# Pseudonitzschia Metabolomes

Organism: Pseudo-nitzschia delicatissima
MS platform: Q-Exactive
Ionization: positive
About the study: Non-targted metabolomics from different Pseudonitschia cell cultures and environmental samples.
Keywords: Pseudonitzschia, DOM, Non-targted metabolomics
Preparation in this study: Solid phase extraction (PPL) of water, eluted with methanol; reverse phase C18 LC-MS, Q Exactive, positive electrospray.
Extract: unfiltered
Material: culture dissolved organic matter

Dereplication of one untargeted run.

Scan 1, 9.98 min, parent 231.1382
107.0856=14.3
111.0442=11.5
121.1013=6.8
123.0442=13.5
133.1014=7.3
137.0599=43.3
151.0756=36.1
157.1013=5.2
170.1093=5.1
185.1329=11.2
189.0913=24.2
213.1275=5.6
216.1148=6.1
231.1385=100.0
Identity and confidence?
Composition C15H19O2+; not identified further. May be an in-source fragment.

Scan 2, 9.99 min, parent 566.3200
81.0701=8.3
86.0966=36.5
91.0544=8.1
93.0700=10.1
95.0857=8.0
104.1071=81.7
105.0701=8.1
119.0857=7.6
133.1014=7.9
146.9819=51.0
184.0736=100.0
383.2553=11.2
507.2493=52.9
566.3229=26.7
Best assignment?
Fragments: 507.2493 C25H41NaO7P+, 104.1071 C5H14NO+. Composition C28H50NNaO7P+; not identified further. Likely class: Glycerophospholipids.

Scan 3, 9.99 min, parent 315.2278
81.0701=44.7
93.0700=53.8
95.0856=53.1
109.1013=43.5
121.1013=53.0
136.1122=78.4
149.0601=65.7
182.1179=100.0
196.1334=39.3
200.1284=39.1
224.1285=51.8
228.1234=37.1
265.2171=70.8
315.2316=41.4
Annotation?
Composition C16H31N2O4+; not identified further.
